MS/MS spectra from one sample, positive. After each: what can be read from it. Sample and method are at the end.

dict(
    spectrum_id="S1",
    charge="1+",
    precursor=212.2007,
    data=[(79.0547, 3, "C6H7+"), (81.0704, 10, "C6H9+"), (83.0861, 4, "C6H11+"), (85.1017, 6, "C6H13+"), (93.0703, 6, "C7H9+"), (95.0859, 13, "C7H11+"), (97.0662, 4), (97.1015, 4, "C7H13+"), (99.0454, 3), (107.0870, 7), (109.1027, 3), (121.1012, 9), (135.1168, 5, "C10H15+ loss of C3H11NO"), (139.1116, 5, "C9H15O+ loss of C4H11N"), (149.0959, 3), (155.1428, 3, "C10H19O+ loss of C3H7N"), (167.1089, 3), (212.2006, 100, "C13H26NO+ precursor")]
)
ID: Ion formula C13H26NO+; adduct and structure open. Elutes at 266 s.

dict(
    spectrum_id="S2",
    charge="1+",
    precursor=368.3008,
    data=[(81.0704, 10, "C6H9+"), (89.0602, 100, "C4H9O2+"), (93.0703, 8, "C7H9+"), (95.0859, 11, "C7H11+"), (97.0652, 6, "C6H9O+"), (97.1015, 16, "C7H13+"), (107.0858, 12, "C8H11+"), (109.1013, 9, "C8H13+"), (121.1013, 7, "C9H13+"), (125.0961, 27), (133.0859, 55, "C6H13O3+"), (153.0908, 10, "C9H13O2+"), (177.1122, 11, "C8H17O4+"), (189.1119, 21, "C9H17O4+"), (201.1847, 9, "C12H25O2+"), (239.1487, 17, "C10H23O6+"), (351.2739, 37, "C18H39O6+ loss of NH3"), (352.2776, 10)]
)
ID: Likely formula C18H38O6 ([M+NH4]+, ion C18H42NO6+). Class: Organooxygen compounds. Elutes at 289 s.
Candidates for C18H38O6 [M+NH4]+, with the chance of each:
3,6,9,12,15-Pentaoxatricosan-1-ol, CCCCCCCCOCCOCCOCCOCCOCCO 0.36
none of these 0.64

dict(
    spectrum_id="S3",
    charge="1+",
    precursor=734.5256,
    data=[(85.1016, 19, "C6H13+"), (87.0445, 13, "C4H7O2+"), (89.0601, 100, "C4H9O2+"), (90.0634, 4), (117.0911, 11, "C6H13O2+"), (125.0961, 2), (127.1481, 4), (131.0702, 4), (133.0859, 52, "C6H13O3+"), (134.0893, 3), (161.1171, 3), (171.1741, 4, "C11H23O+"), (175.0965, 3), (177.1119, 18, "C8H17O4+"), (215.2002, 8, "C13H27O2+"), (221.1380, 3), (259.2263, 5, "C15H31O3+"), (734.5276, 3, "C35H76NO14+ precursor")]
)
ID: Likely formula C35H72O14 ([M+NH4]+, ion C35H76NO14+). Class: Organooxygen compounds. Elutes at 302 s.
Candidates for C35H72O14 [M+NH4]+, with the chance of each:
CCCCCCCCCOCCOCCOCCOCCOCCOCCOCCOCCOCCOCCOCCOCCOCCO 0.48
none of these 0.52

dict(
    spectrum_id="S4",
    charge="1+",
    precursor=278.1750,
    data=[(95.0872, 3), (105.0715, 3), (107.0507, 4), (109.0664, 4), (117.0701, 3), (119.0730, 3), (120.0809, 12, "C8H10N+"), (130.0652, 3), (135.0804, 4), (199.0751, 3), (211.0751, 19), (214.1587, 9, "C15H20N+ loss of CH2O2 + H2O"), (223.0753, 3), (225.0907, 18), (232.1693, 100, "C15H22NO+ loss of CH2O2"), (233.1726, 20), (237.0905, 18), (278.1745, 16, "C16H24NO3+ precursor")]
)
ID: Likely formula C16H23NO3 ([M+H]+, ion C16H24NO3+). Class: Carboxylic acids and derivatives. Elutes at 185 s.

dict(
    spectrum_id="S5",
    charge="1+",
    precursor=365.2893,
    data=[(83.0861, 2), (85.1017, 19, "C6H13+"), (86.1051, 2), (87.0446, 2), (89.0602, 100, "C4H9O2+"), (90.0635, 5), (107.0706, 2), (127.1482, 3), (133.0859, 45, "C6H13O3+"), (134.0893, 4), (151.0964, 3), (171.1743, 2), (177.1120, 6, "C8H17O4+"), (195.1225, 3), (215.2005, 3), (239.1487, 9, "C10H23O6+"), (321.2629, 2), (365.2881, 3, "C19H41O6+ precursor")]
)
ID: Ion formula C19H41O6+; adduct and structure open. Class: Organooxygen compounds. Elutes at 305 s.

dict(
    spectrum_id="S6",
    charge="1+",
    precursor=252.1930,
    data=[(81.0704, 10, "C6H9+"), (85.0653, 5, "C5H9O+"), (93.0703, 7, "C7H9+"), (95.0859, 15, "C7H11+"), (97.0651, 5, "C6H9O+"), (99.0807, 5, "C6H11O+"), (107.0857, 11, "C8H11+"), (109.1014, 9, "C8H13+"), (111.0807, 7, "C7H11O+"), (119.0857, 5, "C9H11+"), (121.1013, 6, "C9H13+"), (123.0805, 5), (125.0962, 8), (133.1011, 8, "C10H13+"), (135.1167, 7, "C10H15+"), (151.1117, 5, "C10H15O+"), (235.1688, 8), (252.1930, 100, "C13H27NNaO2+ precursor")]
)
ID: Likely formula C13H27NO2 ([M+Na]+, ion C13H27NNaO2+). Class: Fatty Acyls. Another ion of the same compound would help confirm this. Elutes at 266 s.

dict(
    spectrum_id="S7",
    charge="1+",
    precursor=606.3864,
    data=[(85.1016, 16, "C6H13+"), (87.0445, 4, "C4H7O2+"), (89.0601, 100, "C4H9O2+"), (90.0634, 5), (95.0859, 3), (97.1016, 5, "C7H13+"), (117.0912, 6, "C6H13O2+"), (133.0859, 62, "C6H13O3+"), (134.0893, 4), (177.1119, 21, "C8H17O4+"), (221.1373, 4), (271.2626, 10, "C17H35O2+"), (315.2889, 7, "C19H39O3+"), (327.2005, 14, "C14H31O8+"), (509.4041, 47, "C27H57O8+ loss of H3NO3S"), (510.4075, 16), (526.4304, 16), (527.4337, 6)]
)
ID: Likely formula C27H56O11S ([M+NH4]+, ion C27H60NO11S+). Class: Organic sulfuric acids and derivatives. Elutes at 338 s.
Candidates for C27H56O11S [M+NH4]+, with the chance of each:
CCCCCCCCCCCCCOCCOCCOCCOCCOCCOCCOCCOS(=O)(=O)O 0.47
none of these 0.53

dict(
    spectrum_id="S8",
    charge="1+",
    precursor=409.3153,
    data=[(83.0861, 2), (85.1017, 18, "C6H13+"), (86.1050, 2), (87.0445, 3), (89.0602, 100, "C4H9O2+"), (90.0635, 5), (107.0706, 2), (117.0911, 2), (127.1481, 2), (133.0859, 41, "C6H13O3+"), (134.0893, 3), (171.1743, 3), (177.1120, 9, "C8H17O4+"), (195.1224, 2), (215.2003, 4), (239.1487, 3), (283.1745, 4, "C12H27O7+"), (365.2889, 3)]
)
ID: Ion formula C21H45O7+; adduct and structure open. Class: Organooxygen compounds. Elutes at 304 s.

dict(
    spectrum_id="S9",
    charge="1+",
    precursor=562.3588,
    data=[(81.0704, 3), (83.0860, 4), (85.1017, 16, "C6H13+"), (87.0445, 3), (89.0601, 100, "C4H9O2+"), (90.0635, 5), (95.0858, 4), (97.1015, 5, "C7H13+"), (117.0911, 4), (133.0859, 56, "C6H13O3+"), (134.0891, 4), (177.1120, 19, "C8H17O4+"), (271.2626, 9, "C17H35O2+"), (283.1746, 19, "C12H27O7+"), (315.2892, 4), (465.3779, 57, "C25H53O7+ loss of H3NO3S"), (466.3812, 20), (482.4042, 8)]
)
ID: Likely formula C25H52O10S ([M+NH4]+, ion C25H56NO10S+). Elutes at 338 s.
Candidates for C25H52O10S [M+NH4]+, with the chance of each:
CCCCCCCCCCCCCOCCOCCOCCOCCOCCOCCOS(=O)(=O)O 0.47
none of these 0.53

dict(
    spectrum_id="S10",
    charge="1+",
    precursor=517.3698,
    data=[(85.1017, 2, "C6H13+"), (89.0601, 11, "C4H9O2+"), (133.0859, 6, "C6H13O3+"), (177.1117, 2, "C8H17O4+"), (239.1484, 3, "C10H23O6+"), (271.2627, 1, "C17H35O2+"), (421.3517, 9, "C23H49O6+ loss of C3H5NaO2"), (422.3549, 2), (517.3705, 100, "C26H54NaO8+ precursor")]
)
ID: Likely formula C26H54O8 ([M+Na]+, ion C26H54NaO8+). Class: Organooxygen compounds. Another ion of the same compound would help confirm this. Elutes at 332 s.

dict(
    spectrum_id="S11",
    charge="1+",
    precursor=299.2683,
    data=[(81.0704, 3), (86.0604, 3), (95.0859, 6, "C7H11+"), (99.0920, 100, "C5H11N2+"), (100.0760, 59, "C5H10NO+"), (101.0792, 4), (109.1013, 4), (117.1024, 22, "C5H13N2O+"), (240.2318, 47, "C15H30NO+ loss of C2H5NO"), (241.2353, 9), (254.2474, 6, "C16H32NO+ loss of CH3NO"), (268.2631, 81), (269.2664, 19), (271.2738, 17, "C16H35N2O+ loss of CO"), (272.2772, 4), (281.2583, 3), (282.2792, 11), (299.2692, 9, "C17H35N2O2+ precursor")]
)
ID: Likely formula C17H34N2O2 ([M+H]+, ion C17H35N2O2+). Elutes at 302 s.
Candidates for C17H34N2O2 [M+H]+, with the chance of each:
CCCCCCCCCCCC(=O)NCCCN(C)C=O (in silico) 0.08
CCCCCCCCCCCC(=O)NCCCCNC=O (in silico) 0.03
none of these 0.89

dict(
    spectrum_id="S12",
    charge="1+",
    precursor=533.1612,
    data=[(89.0602, 11, "C4H9O2+"), (103.0756, 10, "C5H11O2+"), (107.0859, 4, "C8H11+"), (133.0863, 8, "C6H13O3+"), (133.1011, 31, "C10H13+"), (134.1045, 4), (135.1168, 4, "C10H15+"), (137.0960, 16, "C9H13O+"), (147.1016, 3, "C7H15O3+"), (181.0493, 3, "C9H9O4+"), (191.1428, 18, "C13H19O+"), (193.1588, 5, "C13H21O+"), (209.1534, 10, "C13H21O2+"), (211.1693, 4, "C13H23O2+"), (267.1563, 4, "C13H24NaO4+"), (272.1086, 4), (365.0842, 5, "C15H18NaO9+"), (533.1627, 100, "C24H30NaO12+ precursor")]
)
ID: Likely formula C24H30O12 ([M+Na]+, ion C24H30NaO12+). Class: Tannins. Elutes at 156 s.

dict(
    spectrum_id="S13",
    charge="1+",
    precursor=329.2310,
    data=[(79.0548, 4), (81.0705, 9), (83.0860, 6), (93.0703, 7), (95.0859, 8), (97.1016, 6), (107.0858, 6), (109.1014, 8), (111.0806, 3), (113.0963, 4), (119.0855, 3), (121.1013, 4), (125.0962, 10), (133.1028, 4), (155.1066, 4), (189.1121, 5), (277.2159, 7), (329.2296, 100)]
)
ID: Not annotated. Elutes at 288 s.

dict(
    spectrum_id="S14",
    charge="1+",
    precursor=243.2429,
    data=[(81.0704, 4, "C6H9+"), (83.0860, 3), (95.0859, 4, "C7H11+"), (97.1015, 5, "C7H13+"), (107.0857, 3), (123.0804, 3), (125.0961, 6), (151.0752, 2), (155.1427, 5, "C10H19O+ loss of C4H12N2"), (163.1479, 4), (180.1744, 8, "C12H22N+ loss of C2H9NO"), (189.1118, 4), (212.2006, 100, "C13H26NO+ loss of CH5N"), (213.2039, 17), (226.1799, 31), (226.2151, 13), (227.1832, 3), (243.2427, 31, "C14H31N2O+ precursor")]
)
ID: Likely formula C14H30N2O ([M+H]+, ion C14H31N2O+). Elutes at 225 s.

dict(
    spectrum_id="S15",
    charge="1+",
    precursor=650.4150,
    data=[(85.1016, 17, "C6H13+"), (86.0969, 7, "C5H12N+"), (87.0445, 5, "C4H7O2+"), (89.0601, 100), (90.0635, 5), (97.1015, 5, "C7H13+"), (117.0911, 7, "C6H13O2+"), (133.0858, 58), (134.0892, 5), (177.1119, 19), (184.0731, 76, "C5H15NO4P+"), (271.2625, 9, "C17H35O2+"), (315.2888, 6, "C19H39O3+"), (371.2271, 8), (553.4302, 30), (554.4335, 12), (570.4567, 18), (571.4598, 7)]
)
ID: Lipid: PC O-28:7 (C36H60NO7P, [M+H]+). Elutes at 337 s.

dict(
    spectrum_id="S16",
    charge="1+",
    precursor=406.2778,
    data=[(81.0704, 20, "C6H9+"), (89.0601, 15, "C4H9O2+"), (93.0703, 20, "C7H9+"), (95.0860, 21, "C7H11+"), (97.1016, 30, "C7H13+"), (107.0858, 24, "C8H11+"), (109.1014, 19, "C8H13+"), (125.0961, 52), (127.1117, 28, "C8H15O+"), (135.0804, 14, "C9H11O+"), (189.1118, 43, "C9H17O4+"), (201.1514, 53, "C14H19N+•"), (227.1274, 66), (245.1421, 33), (303.1613, 57), (327.2499, 42), (371.2429, 100, "C20H35O6+ loss of H2O + NH3"), (372.2458, 30)]
)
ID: Ion formula C20H40NO7+; adduct and structure open. Class: Glycerolipids. Elutes at 306 s.

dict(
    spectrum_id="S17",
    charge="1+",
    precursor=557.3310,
    data=[(79.0547, 11, "C6H7+"), (81.0704, 16, "C6H9+"), (83.0860, 22, "C6H11+"), (93.0703, 13, "C7H9+"), (95.0859, 14, "C7H11+"), (97.1015, 63, "C7H13+"), (107.0858, 29, "C8H11+"), (109.1014, 15, "C8H13+"), (125.0961, 100), (135.0804, 12, "C9H11O+"), (143.1065, 21, "C8H15O2+"), (153.0908, 25, "C9H13O2+"), (171.1015, 15, "C9H15O3+"), (189.1119, 91, "C9H17O4+"), (227.1274, 71, "C12H19O4+"), (369.2268, 31, "C20H33O6+"), (539.3214, 21, "C29H47O9+ loss of H2O"), (557.3306, 27, "C29H49O10+ precursor")]
)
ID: Formula only (level 4): ion C29H49O10+; adduct uncertain. Elutes at 290 s.

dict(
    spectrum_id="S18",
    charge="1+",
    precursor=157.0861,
    data=[(83.0497, 19, "C5H7O+ loss of C3H6O2"), (90.9481, 18), (93.0703, 18, "C7H9+ loss of CH2O2 + H2O"), (97.0288, 82, "C5H5O2+ loss of C3H8O"), (97.0651, 100, "C6H9O+ loss of C2H4O2"), (99.0444, 34, "C5H7O2+ loss of C3H6O"), (111.0444, 16, "C6H7O2+ loss of C2H6O"), (111.0807, 69, "C7H11O+ loss of CH2O2"), (113.0724, 28), (115.0768, 26), (125.0026, 29), (125.0233, 34), (125.9611, 17), (128.9507, 77), (135.9453, 37), (139.0752, 57, "C8H11O2+ loss of H2O"), (146.9612, 53), (153.9557, 26)]
)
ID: Likely formula C8H12O3 ([M+H]+, ion C8H13O3+). Elutes at 32 s.

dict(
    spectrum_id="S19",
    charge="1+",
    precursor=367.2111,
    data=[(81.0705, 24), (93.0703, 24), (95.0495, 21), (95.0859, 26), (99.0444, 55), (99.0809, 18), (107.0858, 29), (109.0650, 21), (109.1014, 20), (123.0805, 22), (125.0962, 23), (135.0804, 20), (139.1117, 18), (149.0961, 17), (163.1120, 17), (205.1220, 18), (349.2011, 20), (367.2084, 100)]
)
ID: No confident match or formula. Elutes at 248 s.

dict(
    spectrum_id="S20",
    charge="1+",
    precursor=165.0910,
    data=[(81.0704, 4, "C6H9+ loss of C4H4O2"), (84.9601, 11), (91.0546, 4), (93.0703, 5, "C7H9+ loss of C3H4O2"), (95.0859, 9, "C7H11+ loss of C3H2O2"), (107.0858, 8, "C8H11+ loss of C2H2O2"), (109.0650, 9, "C7H9O+ loss of C3H4O"), (119.0856, 5, "C9H11+ loss of CH2O2"), (121.0648, 6, "C8H9O+ loss of C2H4O"), (121.1012, 4, "C9H13+ loss of CO2"), (123.0805, 100), (124.0837, 10), (125.0597, 6, "C7H9O2+ loss of C3H4"), (141.9785, 5), (147.0803, 5, "C10H11O+ loss of H2O"), (148.1117, 5), (149.0596, 10, "C9H9O2+ loss of CH4"), (165.0908, 8, "C10H13O2+ precursor")]
)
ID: Ion formula C10H13O2+; adduct and structure open. Elutes at 70 s.

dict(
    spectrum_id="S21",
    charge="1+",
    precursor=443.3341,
    data=[(81.0704, 1, "C6H9+"), (83.0860, 1, "C6H11+"), (85.1016, 3, "C6H13+"), (89.0602, 19), (95.0860, 1, "C7H11+"), (97.1015, 1, "C7H13+"), (107.0705, 1, "C4H11O3+"), (109.1014, 1, "C8H13+"), (133.0859, 6), (133.1007, 1, "C10H13+"), (151.0963, 17, "C6H15O4+"), (152.0995, 1), (173.0962, 1), (347.3150, 14, "C20H43O4+ loss of C3H5NaO2"), (348.3183, 3), (407.3307, 1), (425.3400, 1), (443.3341, 100, "C23H48NaO6+ precursor")]
)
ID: Likely formula C23H48O6 ([M+Na]+, ion C23H48NaO6+). Class: Organooxygen compounds. Another ion of the same compound would help confirm this. Elutes at 341 s.

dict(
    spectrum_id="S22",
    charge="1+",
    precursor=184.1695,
    data=[(109.1026, 2), (125.0599, 1), (127.1118, 14, "C8H15O+ loss of C3H7N"), (128.1151, 2), (153.0544, 3), (154.0625, 1), (156.1384, 1, "C9H18NO+ loss of C2H4"), (184.1694, 100, "C11H22NO+ precursor")]
)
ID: Ion formula C11H22NO+; adduct and structure open. Possibly formed in the source. Elutes at 174 s.

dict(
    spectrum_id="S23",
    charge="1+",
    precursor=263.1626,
    data=[(81.0705, 25, "C6H9+"), (93.0703, 26, "C7H9+"), (95.0496, 33, "C6H7O+"), (95.0870, 25), (99.0444, 65, "C5H7O2+"), (107.0495, 23, "C7H7O+"), (107.0859, 29, "C8H11+"), (109.0651, 25, "C7H9O+"), (121.1012, 20, "C9H13+"), (123.0443, 38, "C7H7O2+"), (133.0648, 43, "C9H9O+"), (133.1030, 19), (145.1011, 23, "C11H13+"), (151.0773, 63), (163.1116, 100, "C11H15O+"), (193.0858, 93, "C11H13O3+ loss of C5H10"), (205.1221, 41, "C13H17O2+ loss of C3H6O"), (263.1641, 63, "C16H23O3+ precursor")]
)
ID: Likely formula C16H22O3 ([M+H]+, ion C16H23O3+). Elutes at 258 s.

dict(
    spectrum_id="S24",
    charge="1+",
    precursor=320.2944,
    data=[(81.0703, 2, "C6H9+"), (91.0546, 41, "C7H7+"), (92.0579, 3), (93.0703, 1), (95.0495, 2), (95.0859, 2, "C7H11+"), (99.0444, 1), (107.0859, 1), (109.0649, 2, "C7H9O+"), (123.0803, 2), (125.0962, 1), (133.1011, 1), (210.2210, 1), (212.2368, 3, "C14H30N+"), (228.2319, 23, "C14H30NO+ loss of C7H8"), (229.2355, 4), (303.1946, 1), (320.2942, 100, "C21H38NO+ precursor")]
)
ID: Ion formula C21H38NO+; adduct and structure open. Class: Benzene and substituted derivatives. Elutes at 244 s.
Candidates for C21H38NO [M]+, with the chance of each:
benzyl-(2-hydroxydodecyl)-dimethylazanium, CCCCCCCCCCC(O)C[N+](C)(C)Cc1ccccc1 0.18
benzyl-(12-hydroxydodecyl)-dimethylazanium, C[N+](C)(CCCCCCCCCCCCO)Cc1ccccc1 0.12
benzyl-(11-hydroxydodecyl)-dimethylazanium, CC(O)CCCCCCCCCC[N+](C)(C)Cc1ccccc1 0.05
none of these 0.65

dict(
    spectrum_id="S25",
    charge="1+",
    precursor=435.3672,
    data=[(83.0861, 4), (85.1017, 17, "C6H13+"), (87.0445, 2), (89.0602, 100), (90.0634, 5), (97.1016, 4), (99.1172, 2), (107.0706, 3), (111.1170, 2), (133.0859, 44), (134.0893, 3), (151.0963, 3), (177.1120, 8), (195.1227, 8, "C8H19O5+"), (239.1486, 8, "C10H23O6+"), (391.3412, 7, "C22H47O5+ loss of C2H4O"), (392.3456, 2), (435.3693, 2, "C24H51O6+ precursor")]
)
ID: Ion formula C24H51O6+; adduct and structure open. Class: Organooxygen compounds. Elutes at 355 s.

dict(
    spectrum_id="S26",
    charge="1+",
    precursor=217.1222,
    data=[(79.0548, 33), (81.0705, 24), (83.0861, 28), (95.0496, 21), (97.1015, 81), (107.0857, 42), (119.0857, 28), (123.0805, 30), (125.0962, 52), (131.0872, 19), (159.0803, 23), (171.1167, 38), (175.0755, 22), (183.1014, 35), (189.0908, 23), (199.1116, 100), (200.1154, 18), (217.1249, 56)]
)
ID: Not annotated. Elutes at 130 s.

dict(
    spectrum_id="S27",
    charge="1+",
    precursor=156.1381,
    data=[(81.0704, 2, "C6H9+ loss of C3H9NO"), (85.0289, 4), (93.0703, 4, "C7H9+ loss of C2H9NO"), (95.0859, 7, "C7H11+ loss of C2H7NO"), (97.0080, 3), (97.0651, 8, "C6H9O+ loss of C3H9N"), (97.1015, 2, "C7H13+ loss of C2H5NO"), (99.0444, 7), (99.0808, 14, "C6H11O+ loss of C3H7N"), (106.9922, 5), (111.0807, 9, "C7H11O+ loss of C2H7N"), (121.1013, 3, "C9H13+ loss of H2O + NH3"), (125.0026, 11), (128.1069, 2, "C7H14NO+ loss of C2H4"), (128.1435, 2, "C8H18N+ loss of CO"), (139.0752, 6), (140.1068, 5, "C8H14NO+ loss of CH4"), (156.1382, 100, "C9H18NO+ precursor")]
)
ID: Ion formula C9H18NO+; adduct and structure open. Elutes at 104 s.

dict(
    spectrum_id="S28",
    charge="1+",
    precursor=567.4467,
    data=[(83.0861, 4), (85.1017, 17, "C6H13+"), (87.0445, 7, "C4H7O2+"), (89.0602, 100, "C4H9O2+"), (90.0634, 4), (97.1015, 5, "C7H13+"), (99.1171, 2), (111.1171, 3), (117.0911, 6, "C6H13O2+"), (133.0859, 52, "C6H13O3+"), (134.0892, 4), (177.1120, 14, "C8H17O4+"), (221.1379, 2), (285.2784, 3), (327.2009, 3), (329.3045, 2), (447.3465, 2), (523.4203, 5, "C28H59O8+ loss of C2H4O")]
)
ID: Likely formula C30H62O9 ([M+H]+, ion C30H63O9+). Class: Organooxygen compounds. Elutes at 346 s.
Candidates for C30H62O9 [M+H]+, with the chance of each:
CCCCCCCCCCCCCCOCCOCCOCCOCCOCCOCCOCCOCCO 0.49
none of these 0.51

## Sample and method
Listed for the study as a whole: Homo sapiens, environmental samples
Mass spectrometer: Orbitrap (Q-Exactive)
Study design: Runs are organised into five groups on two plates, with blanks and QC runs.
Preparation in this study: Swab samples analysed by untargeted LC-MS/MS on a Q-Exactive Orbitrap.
Sample: material: swab
